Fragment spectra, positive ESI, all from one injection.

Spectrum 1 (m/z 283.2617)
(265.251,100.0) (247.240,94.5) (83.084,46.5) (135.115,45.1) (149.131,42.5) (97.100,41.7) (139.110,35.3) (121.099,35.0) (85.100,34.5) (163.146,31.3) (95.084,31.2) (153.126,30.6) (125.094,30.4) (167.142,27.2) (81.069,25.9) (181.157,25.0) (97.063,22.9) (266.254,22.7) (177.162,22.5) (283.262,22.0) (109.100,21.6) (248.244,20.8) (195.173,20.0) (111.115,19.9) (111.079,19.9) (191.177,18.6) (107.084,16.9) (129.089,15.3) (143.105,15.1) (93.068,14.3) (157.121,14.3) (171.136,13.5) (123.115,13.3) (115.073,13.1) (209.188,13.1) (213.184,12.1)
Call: Ion formula C18H35O2+; adduct and structure open. RT = 6.5 min.
Peak formulas, by exact mass: 81.069 C6H9+ | 83.084 C6H11+ | 85.100 C6H13+ | 93.068 C7H9+ | 95.084 C7H11+ | 97.063 C6H9O+ | 97.100 C7H13+ | 107.084 C8H11+ | 109.100 C8H13+ | 111.079 C7H11O+ | 111.115 C8H15+ | 115.073 C6H11O2+ | 121.099 C9H13+ | 123.115 C9H15+ | 125.094 C8H13O+ | 129.089 C7H13O2+ | 135.115 C10H15+ | 139.110 C9H15O+ | 143.105 C8H15O2+ | 149.131 C11H17+ | 153.126 C10H17O+ | 157.121 C9H17O2+ | 167.142 C11H19O+ | 171.136 C10H19O2+ | 181.157 C12H21O+ | 195.173 C13H23O+ | 209.188 C14H25O+ | 213.184 C13H25O2+ | 247.240 C18H31+ | 265.251 C18H33O+ | 283.262 precursor

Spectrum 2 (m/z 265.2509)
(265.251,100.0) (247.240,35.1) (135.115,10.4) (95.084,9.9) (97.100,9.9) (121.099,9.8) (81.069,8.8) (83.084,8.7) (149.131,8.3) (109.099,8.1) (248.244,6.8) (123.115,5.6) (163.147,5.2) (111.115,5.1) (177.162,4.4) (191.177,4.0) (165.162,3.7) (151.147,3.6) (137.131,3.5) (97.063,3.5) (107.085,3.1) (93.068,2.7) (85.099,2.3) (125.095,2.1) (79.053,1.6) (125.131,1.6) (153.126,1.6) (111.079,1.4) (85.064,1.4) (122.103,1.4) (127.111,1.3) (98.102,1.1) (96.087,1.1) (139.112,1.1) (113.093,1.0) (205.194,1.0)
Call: Ion formula C18H33O+; adduct and structure open. Class: Fatty Acyls. Co-elutes with scan 1, which gives this ion as a fragment: possibly formed in the source. RT = 6.5 min.
Peak formulas, by exact mass: 79.053 C6H7+ | 81.069 C6H9+ | 83.084 C6H11+ | 85.099 C6H13+ | 93.068 C7H9+ | 95.084 C7H11+ | 97.063 C6H9O+ | 97.100 C7H13+ | 107.085 C8H11+ | 109.099 C8H13+ | 111.079 C7H11O+ | 111.115 C8H15+ | 121.099 C9H13+ | 123.115 C9H15+ | 125.095 C8H13O+ | 125.131 C9H17+ | 135.115 C10H15+ | 137.131 C10H17+ | 149.131 C11H17+ | 151.147 C11H19+ | 153.126 C10H17O+ | 163.147 C12H19+ | 165.162 C12H21+ | 177.162 C13H21+ | 191.177 C14H23+ | 247.240 C18H31+ | 265.251 precursor

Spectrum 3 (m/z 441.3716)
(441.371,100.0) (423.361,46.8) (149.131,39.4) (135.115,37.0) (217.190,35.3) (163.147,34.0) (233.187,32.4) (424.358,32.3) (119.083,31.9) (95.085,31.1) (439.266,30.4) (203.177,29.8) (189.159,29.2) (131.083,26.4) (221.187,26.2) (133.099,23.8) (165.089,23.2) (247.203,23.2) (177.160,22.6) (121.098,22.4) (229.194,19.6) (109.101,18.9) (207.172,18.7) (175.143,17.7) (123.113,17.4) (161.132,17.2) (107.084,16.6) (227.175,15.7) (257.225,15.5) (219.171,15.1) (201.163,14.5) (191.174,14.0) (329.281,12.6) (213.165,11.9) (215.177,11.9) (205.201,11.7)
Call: Ion formula C30H49O2+; adduct and structure open. RT = 6.6 min.
Peak formulas, by exact mass: 95.085 C7H11+ | 107.084 C8H11+ | 109.101 C8H13+ | 119.083 C9H11+ | 131.083 C10H11+ | 133.099 C10H13+ | 135.115 C10H15+ | 149.131 C11H17+ | 161.132 C12H17+ | 163.147 C12H19+ | 165.089 C10H13O2+ | 177.160 C13H21+ | 201.163 C15H21+ | 203.177 C15H23+ | 207.172 C14H23O+ | 215.177 C16H23+ | 219.171 C15H23O+ | 221.187 C15H25O+ | 227.175 C17H23+ | 229.194 C17H25+ | 233.187 C16H25O+ | 247.203 C17H27O+ | 257.225 C19H29+ | 329.281 C23H37O+ | 423.361 C30H47O+ | 441.371 precursor

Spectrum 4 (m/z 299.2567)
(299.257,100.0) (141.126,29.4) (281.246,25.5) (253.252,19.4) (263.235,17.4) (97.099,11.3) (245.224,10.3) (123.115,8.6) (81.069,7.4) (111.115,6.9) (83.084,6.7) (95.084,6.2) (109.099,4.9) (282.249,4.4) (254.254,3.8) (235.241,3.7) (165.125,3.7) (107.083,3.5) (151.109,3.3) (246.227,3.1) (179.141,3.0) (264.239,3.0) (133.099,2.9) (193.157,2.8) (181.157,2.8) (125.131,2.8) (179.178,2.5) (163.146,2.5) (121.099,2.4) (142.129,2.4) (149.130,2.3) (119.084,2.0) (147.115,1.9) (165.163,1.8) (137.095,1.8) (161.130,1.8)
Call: Ion formula C18H35O3+; adduct and structure open. RT = 6.6 min.
Peak formulas, by exact mass: 81.069 C6H9+ | 83.084 C6H11+ | 95.084 C7H11+ | 97.099 C7H13+ | 107.083 C8H11+ | 109.099 C8H13+ | 111.115 C8H15+ | 119.084 C9H11+ | 121.099 C9H13+ | 123.115 C9H15+ | 125.131 C9H17+ | 133.099 C10H13+ | 137.095 C9H13O+ | 141.126 C9H17O+ | 147.115 C11H15+ | 149.130 C11H17+ | 151.109 C10H15O+ | 161.130 C12H17+ | 163.146 C12H19+ | 165.163 C12H21+ | 179.178 C13H23+ | 181.157 C12H21O+ | 235.241 C17H31+ | 245.224 C18H29+ | 253.252 C17H33O+ | 263.235 C18H31O+ | 281.246 C18H33O2+ | 299.257 precursor

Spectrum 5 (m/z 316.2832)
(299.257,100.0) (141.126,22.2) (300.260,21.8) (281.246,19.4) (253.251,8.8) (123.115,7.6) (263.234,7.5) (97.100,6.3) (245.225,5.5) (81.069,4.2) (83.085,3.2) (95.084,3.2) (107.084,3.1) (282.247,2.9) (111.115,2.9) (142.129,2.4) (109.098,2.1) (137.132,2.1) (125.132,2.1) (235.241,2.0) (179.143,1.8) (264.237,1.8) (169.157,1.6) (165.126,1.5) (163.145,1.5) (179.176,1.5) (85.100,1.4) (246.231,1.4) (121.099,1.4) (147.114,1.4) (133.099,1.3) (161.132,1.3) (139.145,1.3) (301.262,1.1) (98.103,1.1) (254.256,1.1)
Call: Ion formula C18H38NO3+; adduct and structure open. RT = 6.7 min.
Peak formulas, by exact mass: 81.069 C6H9+ | 97.100 C7H13+ | 123.115 C9H15+ | 141.126 C9H17O+ | 245.225 C18H29+ | 253.251 C17H33O+ | 263.234 C18H31O+ | 281.246 C18H33O2+ | 299.257 C18H35O3+

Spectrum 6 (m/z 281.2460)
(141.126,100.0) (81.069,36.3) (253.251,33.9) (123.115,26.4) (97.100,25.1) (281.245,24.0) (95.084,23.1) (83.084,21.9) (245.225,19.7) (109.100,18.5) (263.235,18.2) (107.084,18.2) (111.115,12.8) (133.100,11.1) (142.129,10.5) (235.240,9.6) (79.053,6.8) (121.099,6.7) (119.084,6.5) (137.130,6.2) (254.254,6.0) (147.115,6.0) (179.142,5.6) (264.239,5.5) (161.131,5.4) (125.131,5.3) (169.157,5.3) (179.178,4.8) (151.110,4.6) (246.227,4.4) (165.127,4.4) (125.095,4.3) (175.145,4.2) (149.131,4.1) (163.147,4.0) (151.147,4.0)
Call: Ion formula C18H33O2+; adduct and structure open. May be an in-source fragment of scan 4. RT = 6.7 min.
Peak formulas, by exact mass: 79.053 C6H7+ | 81.069 C6H9+ | 83.084 C6H11+ | 95.084 C7H11+ | 97.100 C7H13+ | 107.084 C8H11+ | 109.100 C8H13+ | 111.115 C8H15+ | 119.084 C9H11+ | 121.099 C9H13+ | 123.115 C9H15+ | 125.095 C8H13O+ | 125.131 C9H17+ | 133.100 C10H13+ | 137.130 C10H17+ | 141.126 C9H17O+ | 147.115 C11H15+ | 149.131 C11H17+ | 151.110 C10H15O+ | 163.147 C12H19+ | 165.127 C11H17O+ | 169.157 C11H21O+ | 179.142 C12H19O+ | 179.178 C13H23+ | 235.240 C17H31+ | 245.225 C18H29+ | 253.251 C17H33O+ | 263.235 C18H31O+ | 281.245 precursor

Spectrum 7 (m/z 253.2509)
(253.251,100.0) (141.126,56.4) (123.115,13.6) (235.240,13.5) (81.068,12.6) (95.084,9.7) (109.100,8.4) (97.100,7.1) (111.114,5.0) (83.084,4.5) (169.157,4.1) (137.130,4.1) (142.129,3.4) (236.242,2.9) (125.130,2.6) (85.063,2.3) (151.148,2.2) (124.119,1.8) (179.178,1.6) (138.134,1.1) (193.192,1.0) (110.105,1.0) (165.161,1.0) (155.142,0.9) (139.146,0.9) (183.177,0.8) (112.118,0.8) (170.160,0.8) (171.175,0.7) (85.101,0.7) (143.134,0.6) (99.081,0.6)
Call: Ion formula C17H33O+; adduct and structure open. Co-elutes with scan 4, which gives this ion as a fragment: possibly formed in the source. RT = 6.7 min.
Peak formulas, by exact mass: 81.068 C6H9+ | 83.084 C6H11+ | 85.063 C5H9O+ | 95.084 C7H11+ | 97.100 C7H13+ | 109.100 C8H13+ | 111.114 C8H15+ | 123.115 C9H15+ | 125.130 C9H17+ | 137.130 C10H17+ | 141.126 C9H17O+ | 169.157 C11H21O+ | 235.240 C17H31+ | 253.251 precursor

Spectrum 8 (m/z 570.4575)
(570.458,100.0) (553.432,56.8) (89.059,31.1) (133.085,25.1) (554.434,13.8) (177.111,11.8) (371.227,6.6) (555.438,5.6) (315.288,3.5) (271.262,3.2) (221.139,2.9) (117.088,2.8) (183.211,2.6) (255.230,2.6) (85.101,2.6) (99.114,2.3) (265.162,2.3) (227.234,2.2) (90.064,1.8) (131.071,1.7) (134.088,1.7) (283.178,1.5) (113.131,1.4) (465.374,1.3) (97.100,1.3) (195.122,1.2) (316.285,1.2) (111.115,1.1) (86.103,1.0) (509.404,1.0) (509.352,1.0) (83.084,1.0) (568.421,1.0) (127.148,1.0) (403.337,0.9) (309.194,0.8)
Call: Likely formula C29H60O9 ([M+NH4]+, ion C29H64NO9+). RT = 7.0 min.
Ranked candidates for C29H60O9 [M+NH4]+: CCCCCCCCCCCCCOCCOCCOCCOCCOCCOCCOCCOCCO, p=0.33 | CC(C)CCCCCCCCCCOCCOCCOCCOCCOCCOCCOCCOCCO, p=0.07 | something else, p=0.60
Peak formulas, by exact mass: 85.101 C6H13+ | 89.059 C4H9O2+ | 99.114 C7H15+ | 133.085 C6H13O3+ | 177.111 C8H17O4+ | 255.230 C16H31O2+ | 265.162 C12H25O6+ | 271.262 C17H35O2+ | 371.227 C16H35O9+ | 553.432 C29H61O9+ | 570.458 precursor

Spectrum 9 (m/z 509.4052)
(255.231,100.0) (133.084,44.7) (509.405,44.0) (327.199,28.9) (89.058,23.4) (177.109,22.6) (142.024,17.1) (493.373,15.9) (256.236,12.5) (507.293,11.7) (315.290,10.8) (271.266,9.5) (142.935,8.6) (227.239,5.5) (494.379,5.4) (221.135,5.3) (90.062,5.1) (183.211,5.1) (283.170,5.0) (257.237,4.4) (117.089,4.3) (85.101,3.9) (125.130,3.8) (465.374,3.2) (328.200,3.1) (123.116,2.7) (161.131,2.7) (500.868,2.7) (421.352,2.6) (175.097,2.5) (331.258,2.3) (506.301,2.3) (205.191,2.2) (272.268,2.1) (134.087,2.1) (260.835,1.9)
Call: Likely formula C27H56O8 ([M+H]+, ion C27H57O8+). Class: Organooxygen compounds. RT = 7.0 min.
Ranked candidates for C27H56O8 [M+H]+: CCCCCCCCCCCCCOCCOCCOCCOCCOCCOCCOCCO, p=0.20 | CC(C)CCCCCCCCCCOCCOCCOCCOCCOCCOCCOCCO, p=0.05 | something else, p=0.75
Peak formulas, by exact mass: 117.089 C6H13O2+ | 177.109 C8H17O4+ | 221.135 C10H21O5+ | 255.231 C16H31O2+ | 283.170 C12H27O7+ | 315.290 C19H39O3+ | 327.199 C14H31O8+ | 493.373 C26H53O8+ | 509.405 precursor

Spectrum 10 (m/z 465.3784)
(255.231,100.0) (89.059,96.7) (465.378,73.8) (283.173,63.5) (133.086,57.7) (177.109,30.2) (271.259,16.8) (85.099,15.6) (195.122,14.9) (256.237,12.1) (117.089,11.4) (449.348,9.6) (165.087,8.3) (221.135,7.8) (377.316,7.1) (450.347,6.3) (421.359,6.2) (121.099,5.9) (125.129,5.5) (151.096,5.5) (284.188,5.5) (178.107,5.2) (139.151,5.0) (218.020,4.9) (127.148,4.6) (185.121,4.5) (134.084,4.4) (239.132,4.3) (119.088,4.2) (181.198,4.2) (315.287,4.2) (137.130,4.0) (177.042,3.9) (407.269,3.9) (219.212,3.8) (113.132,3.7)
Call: Likely formula C25H52O7 ([M+H]+, ion C25H53O7+). Class: Organooxygen compounds. RT = 7.0 min.
Ranked candidates for C25H52O7 [M+H]+: CCCCCCCCCCCCCOCCOCCOCCOCCOCCOCCO, p=0.26 | CC(C)CCCCCCCCCCOCCOCCOCCOCCOCCOCCO, p=0.04 | something else, p=0.70
Peak formulas, by exact mass: 85.099 C6H13+ | 117.089 C6H13O2+ | 121.099 C9H13+ | 127.148 C9H19+ | 137.130 C10H17+ | 151.096 C6H15O4+ | 177.109 C8H17O4+ | 195.122 C8H19O5+ | 221.135 C10H21O5+ | 255.231 C16H31O2+ | 271.259 C17H35O2+ | 283.173 C12H27O7+ | 315.287 C19H39O3+ | 449.348 C24H49O7+ | 465.378 precursor

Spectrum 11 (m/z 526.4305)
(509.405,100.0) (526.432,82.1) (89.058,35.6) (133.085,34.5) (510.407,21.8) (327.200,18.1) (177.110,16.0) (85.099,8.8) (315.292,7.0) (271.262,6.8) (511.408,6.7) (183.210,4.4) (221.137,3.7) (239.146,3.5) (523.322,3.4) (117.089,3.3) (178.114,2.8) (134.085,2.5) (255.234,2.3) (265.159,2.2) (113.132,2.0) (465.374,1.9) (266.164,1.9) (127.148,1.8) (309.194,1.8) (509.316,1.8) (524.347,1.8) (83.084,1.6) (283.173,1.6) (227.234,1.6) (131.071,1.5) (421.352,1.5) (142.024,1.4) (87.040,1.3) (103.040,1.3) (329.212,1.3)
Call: Likely formula C27H56O8 ([M+NH4]+, ion C27H60NO8+). Class: Organooxygen compounds. RT = 7.0 min.
Ranked candidates for C27H56O8 [M+NH4]+: CCCCCCCCCCCCCOCCOCCOCCOCCOCCOCCOCCO, p=0.23 | CC(C)CCCCCCCCCCOCCOCCOCCOCCOCCOCCOCCO, p=0.16 | something else, p=0.61
Peak formulas, by exact mass: 85.099 C6H13+ | 183.210 C13H27+ | 271.262 C17H35O2+ | 327.200 C14H31O8+ | 509.405 C27H57O8+ | 526.432 precursor

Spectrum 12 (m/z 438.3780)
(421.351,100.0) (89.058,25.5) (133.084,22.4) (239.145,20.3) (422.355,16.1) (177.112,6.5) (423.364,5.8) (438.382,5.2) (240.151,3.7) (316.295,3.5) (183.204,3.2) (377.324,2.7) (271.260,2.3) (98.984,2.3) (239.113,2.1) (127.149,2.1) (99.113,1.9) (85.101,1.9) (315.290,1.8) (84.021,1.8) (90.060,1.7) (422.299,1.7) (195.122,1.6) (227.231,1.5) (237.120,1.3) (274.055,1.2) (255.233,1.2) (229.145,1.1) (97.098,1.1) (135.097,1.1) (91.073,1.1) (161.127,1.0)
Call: Ion formula C23H52NO6+; adduct and structure open. This ion alone may not settle the call. RT = 7.0 min.
Peak formulas, by exact mass: 239.145 C10H23O6+ | 421.351 C23H49O6+

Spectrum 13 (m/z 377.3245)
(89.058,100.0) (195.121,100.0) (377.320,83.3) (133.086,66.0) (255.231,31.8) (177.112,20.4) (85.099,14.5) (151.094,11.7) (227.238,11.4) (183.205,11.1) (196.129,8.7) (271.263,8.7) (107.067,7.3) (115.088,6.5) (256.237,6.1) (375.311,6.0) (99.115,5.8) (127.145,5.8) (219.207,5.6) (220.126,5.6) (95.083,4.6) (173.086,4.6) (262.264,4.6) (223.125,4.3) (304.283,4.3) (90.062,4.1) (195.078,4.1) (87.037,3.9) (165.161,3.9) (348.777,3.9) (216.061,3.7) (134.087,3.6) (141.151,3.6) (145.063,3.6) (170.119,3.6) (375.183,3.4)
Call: Likely formula C21H44O5 ([M+H]+, ion C21H45O5+). Class: Organooxygen compounds. RT = 7.0 min.
Ranked candidates for C21H44O5 [M+H]+: 2-[2-[2-(2-tridecoxyethoxy)ethoxy]ethoxy]ethanol, CCCCCCCCCCCCCOCCOCCOCCOCCO, p=0.48 | something else, p=0.52
Peak formulas, by exact mass: 85.099 C6H13+ | 95.083 C7H11+ | 99.115 C7H15+ | 151.094 C6H15O4+ | 195.121 C8H19O5+ | 271.263 C17H35O2+ | 377.320 precursor

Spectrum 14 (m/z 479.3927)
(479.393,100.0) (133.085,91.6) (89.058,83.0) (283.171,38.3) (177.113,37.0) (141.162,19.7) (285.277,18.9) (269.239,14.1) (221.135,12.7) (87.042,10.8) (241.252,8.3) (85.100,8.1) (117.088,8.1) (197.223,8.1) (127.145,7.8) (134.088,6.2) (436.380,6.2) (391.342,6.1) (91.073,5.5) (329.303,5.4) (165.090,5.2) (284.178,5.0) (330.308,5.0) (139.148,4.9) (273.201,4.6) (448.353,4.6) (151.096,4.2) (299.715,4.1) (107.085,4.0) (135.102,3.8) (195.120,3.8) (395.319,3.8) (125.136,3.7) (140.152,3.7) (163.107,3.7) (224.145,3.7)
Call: Likely formula C26H54O7 ([M+H]+, ion C26H55O7+). RT = 7.3 min.
Ranked candidates for C26H54O7 [M+H]+: 3,6,9,12,15,18-Hexaoxadotriacontan-1-ol, CCCCCCCCCCCCCCOCCOCCOCCOCCOCCOCCO, p=0.47 | something else, p=0.53
Peak formulas, by exact mass: 85.100 C6H13+ | 87.042 C4H7O2+ | 91.073 C4H11O2+ | 107.085 C8H11+ | 127.145 C9H19+ | 135.102 C6H15O3+ | 139.148 C10H19+ | 141.162 C10H21+ | 151.096 C6H15O4+ | 165.090 C10H13O2+ | 195.120 C8H19O5+ | 197.223 C14H29+ | 221.135 C10H21O5+ | 241.252 C16H33O+ | 283.171 C12H27O7+ | 285.277 C18H37O2+ | 329.303 C20H41O3+ | 391.342 C22H47O5+ | 479.393 precursor

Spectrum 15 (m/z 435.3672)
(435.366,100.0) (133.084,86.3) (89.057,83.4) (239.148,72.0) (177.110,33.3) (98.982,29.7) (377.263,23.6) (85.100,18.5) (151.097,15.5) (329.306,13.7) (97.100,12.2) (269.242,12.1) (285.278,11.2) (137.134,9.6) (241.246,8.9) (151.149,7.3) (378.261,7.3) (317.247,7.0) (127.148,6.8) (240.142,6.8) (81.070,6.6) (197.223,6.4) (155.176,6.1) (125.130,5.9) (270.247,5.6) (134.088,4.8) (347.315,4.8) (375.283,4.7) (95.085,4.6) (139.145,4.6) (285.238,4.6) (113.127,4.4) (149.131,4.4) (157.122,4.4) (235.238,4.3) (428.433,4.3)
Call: Ion formula C24H51O6+; adduct and structure open. RT = 7.3 min.
Peak formulas, by exact mass: 81.070 C6H9+ | 85.100 C6H13+ | 95.085 C7H11+ | 97.100 C7H13+ | 125.130 C9H17+ | 127.148 C9H19+ | 149.131 C11H17+ | 151.097 C6H15O4+ | 155.176 C11H23+ | 157.122 C9H17O2+ | 197.223 C14H29+ | 235.238 C17H31+ | 239.148 C10H23O6+ | 285.278 C18H37O2+ | 329.306 C20H41O3+ | 347.315 C20H43O4+ | 435.366 precursor

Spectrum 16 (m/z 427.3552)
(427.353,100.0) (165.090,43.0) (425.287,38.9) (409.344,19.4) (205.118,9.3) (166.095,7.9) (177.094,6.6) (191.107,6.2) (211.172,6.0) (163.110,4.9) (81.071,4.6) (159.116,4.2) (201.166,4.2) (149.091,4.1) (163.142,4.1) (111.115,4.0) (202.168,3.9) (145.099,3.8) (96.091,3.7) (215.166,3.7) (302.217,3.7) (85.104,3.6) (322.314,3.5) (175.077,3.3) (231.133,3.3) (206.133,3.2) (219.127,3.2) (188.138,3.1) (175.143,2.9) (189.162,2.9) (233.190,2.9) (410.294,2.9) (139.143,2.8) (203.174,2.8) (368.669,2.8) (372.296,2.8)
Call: Ion formula C29H47O2+; adduct and structure open. RT = 7.5 min.
Ranked candidates for C29H46O2 [M+H]+: Cc1c(C)c2c(c(C)c1O)CCC(C)(CCCC(C)CC=CC(C)C=CCC(C)C)O2, p=0.21 | CC(C)=CCCC(C)=CCCC(C)CCCC1(C)CCc2c(C)c(O)c(C)c(C)c2O1, p=0.18 | C=CC(C(C)CCC=C(C)CCCC(C)C)C1(C)CCc2c(C)c(O)c(C)c(C)c2O1, p=0.04 | something else, p=0.57
Peak formulas, by exact mass: 81.071 C6H9+ | 111.115 C8H15+ | 145.099 C11H13+ | 159.116 C12H15+ | 163.110 C11H15O+ | 165.090 C10H13O2+ | 189.162 C14H21+ | 205.118 C13H17O2+ | 231.133 C15H19O2+ | 233.190 C16H25O+ | 409.344 C29H45O+ | 427.353 precursor

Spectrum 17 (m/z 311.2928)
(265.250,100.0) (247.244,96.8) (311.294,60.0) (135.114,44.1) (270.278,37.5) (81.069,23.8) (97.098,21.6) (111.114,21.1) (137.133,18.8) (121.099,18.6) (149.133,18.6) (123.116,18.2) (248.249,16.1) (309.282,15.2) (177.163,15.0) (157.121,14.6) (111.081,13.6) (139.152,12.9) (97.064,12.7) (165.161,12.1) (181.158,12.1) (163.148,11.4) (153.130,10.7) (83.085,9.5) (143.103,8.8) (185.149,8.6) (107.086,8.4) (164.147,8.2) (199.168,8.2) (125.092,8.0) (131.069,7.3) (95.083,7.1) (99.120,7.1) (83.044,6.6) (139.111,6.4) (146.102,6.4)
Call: Likely formula C20H38O2 ([M+H]+, ion C20H39O2+). RT = 7.7 min.
Peak formulas, by exact mass: 81.069 C6H9+ | 83.085 C6H11+ | 97.064 C6H9O+ | 107.086 C8H11+ | 121.099 C9H13+ | 123.116 C9H15+ | 135.114 C10H15+ | 137.133 C10H17+ | 139.111 C9H15O+ | 157.121 C9H17O2+ | 163.148 C12H19+ | 165.161 C12H21+ | 181.158 C12H21O+ | 199.168 C12H23O2+ | 265.250 C18H33O+ | 311.294 precursor

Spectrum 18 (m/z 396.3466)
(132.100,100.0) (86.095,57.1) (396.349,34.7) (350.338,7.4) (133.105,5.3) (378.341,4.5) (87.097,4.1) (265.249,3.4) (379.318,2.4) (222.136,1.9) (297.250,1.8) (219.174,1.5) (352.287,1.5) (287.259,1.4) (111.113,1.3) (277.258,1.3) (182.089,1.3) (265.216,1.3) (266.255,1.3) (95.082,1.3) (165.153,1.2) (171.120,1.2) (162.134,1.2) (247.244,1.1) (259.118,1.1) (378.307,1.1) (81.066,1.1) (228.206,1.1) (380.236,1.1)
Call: FA 18:1 amide of leucine, C24H45NO3, [M+H]+ (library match). RT = 7.7 min.
Peak formulas, by exact mass: 86.095 C5H12N+ | 132.100 C6H14NO2+ | 265.249 C18H33O+ | 350.338 C23H44NO+

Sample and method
Species: Homo sapiens
Instrument: maXis impact HD
Material: stool (fecal swab)
Extract: 90% ethanol-water
Method: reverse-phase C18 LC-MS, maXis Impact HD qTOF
Dataset: American Gut Phase 1 - Metabolomics
MassIVE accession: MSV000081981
